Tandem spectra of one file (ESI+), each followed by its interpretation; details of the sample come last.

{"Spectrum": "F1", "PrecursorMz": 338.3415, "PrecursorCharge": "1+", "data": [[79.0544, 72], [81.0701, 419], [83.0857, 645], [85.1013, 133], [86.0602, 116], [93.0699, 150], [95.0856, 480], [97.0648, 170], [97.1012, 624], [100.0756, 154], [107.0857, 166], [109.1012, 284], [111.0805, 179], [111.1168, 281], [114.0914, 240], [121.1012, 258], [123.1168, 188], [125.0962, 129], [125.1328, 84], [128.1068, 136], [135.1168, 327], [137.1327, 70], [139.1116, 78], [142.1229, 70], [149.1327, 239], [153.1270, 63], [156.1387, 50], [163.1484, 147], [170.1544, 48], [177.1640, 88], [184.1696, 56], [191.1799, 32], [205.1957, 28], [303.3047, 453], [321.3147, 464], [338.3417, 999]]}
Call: Composition C22H44NO+; not identified further. Class: Fatty Acyls. Confidence 1.00. Retention 668 s.
Annotated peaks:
- 338.3417 = precursor
- 321.3147 = C22H41O+ loss of NH3
- 303.3047 = C22H39+ loss of H2O + NH3
- 184.1696 = C11H22NO+ loss of C11H22
- 177.1640 = C13H21+ loss of C9H23NO
- 170.1544 = C10H20NO+ loss of C12H24
- 163.1484 = C12H19+ loss of C10H25NO
- 156.1387 = C9H18NO+ loss of C13H26
- 153.1270 = C10H17O+ loss of C12H27N
- 149.1327 = C11H17+ loss of C11H27NO
- 142.1229 = C8H16NO+ loss of C14H28
- 139.1116 = C9H15O+ loss of C13H29N
- 137.1327 = C10H17+
- 135.1168 = C10H15+
- 128.1068 = C7H14NO+
- 125.1328 = C9H17+
- 125.0962 = C8H13O+
- 123.1168 = C9H15+
- 121.1012 = C9H13+
- 114.0914 = C6H12NO+
- 111.1168 = C8H15+
- 111.0805 = C7H11O+
- 109.1012 = C8H13+
- 107.0857 = C8H11+
- 100.0756 = C5H10NO+
- 97.1012 = C7H13+
- 97.0648 = C6H9O+
- 95.0856 = C7H11+
- 93.0699 = C7H9+
- 86.0602 = C4H8NO+
- 85.1013 = C6H13+
- 83.0857 = C6H11+
- 81.0701 = C6H9+
- 79.0544 = C6H7+

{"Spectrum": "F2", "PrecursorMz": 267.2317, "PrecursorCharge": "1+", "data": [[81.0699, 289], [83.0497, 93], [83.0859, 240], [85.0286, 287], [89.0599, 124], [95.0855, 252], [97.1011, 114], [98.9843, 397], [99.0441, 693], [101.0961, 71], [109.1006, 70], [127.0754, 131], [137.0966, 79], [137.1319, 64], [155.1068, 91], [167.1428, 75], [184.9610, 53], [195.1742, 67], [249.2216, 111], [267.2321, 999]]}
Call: Composition C17H31O2+; not identified further. Confidence 1.00. Retention 663 s.
Annotated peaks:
- 267.2321 = precursor
- 249.2216 = C17H29O+ loss of H2O
- 195.1742 = C13H23O+ loss of C4H8O
- 167.1428 = C11H19O+ loss of C6H12O
- 155.1068 = C9H15O2+ loss of C8H16
- 137.1319 = C10H17+ loss of C7H14O2
- 137.0966 = C9H13O+ loss of C8H18O
- 127.0754 = C7H11O2+ loss of C10H20
- 109.1006 = C8H13+ loss of C9H18O2
- 101.0961 = C6H13O+ loss of C11H18O
- 99.0441 = C5H7O2+ loss of C12H24
- 97.1011 = C7H13+ loss of C10H18O2
- 95.0855 = C7H11+ loss of C10H20O2
- 85.0286 = C4H5O2+ loss of C13H26
- 83.0859 = C6H11+ loss of C11H20O2
- 83.0497 = C5H7O+ loss of C12H24O
- 81.0699 = C6H9+ loss of C11H22O2

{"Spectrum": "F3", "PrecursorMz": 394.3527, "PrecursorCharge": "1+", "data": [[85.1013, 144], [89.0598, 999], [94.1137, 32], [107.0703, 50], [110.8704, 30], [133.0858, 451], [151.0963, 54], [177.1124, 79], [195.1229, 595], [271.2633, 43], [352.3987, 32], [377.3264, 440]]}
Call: Likely formula C21H44O5 ([M+NH4]+, ion C21H48NO5+). Class: Organooxygen compounds. Confidence 0.95. Retention 668 s.
Annotated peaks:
- 377.3264 = C21H45O5+ loss of NH3
- 195.1229 = C8H19O5+ loss of C13H29N
- 151.0963 = C6H15O4+
- 107.0703 = C4H11O3+
- 85.1013 = C6H13+
Ranked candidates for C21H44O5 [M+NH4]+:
- 2-[2-[2-(2-tridecoxyethoxy)ethoxy]ethoxy]ethanol, CCCCCCCCCCCCCOCCOCCOCCOCCO: 0.13
- 2-[2-[2-(2-tridecan-7-yloxyethoxy)ethoxy]ethoxy]ethanol, CCCCCCC(CCCCCC)OCCOCCOCCOCCO: 0.06
- CCCCCCCCCCCC(C)OCCOCCOCCOCCO (in silico): 0.04
- other: 0.77

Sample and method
Acquired on: Q Exactive
Run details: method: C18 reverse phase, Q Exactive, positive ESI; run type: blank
Project: Lab ETNP 2017 and 2018
Accession: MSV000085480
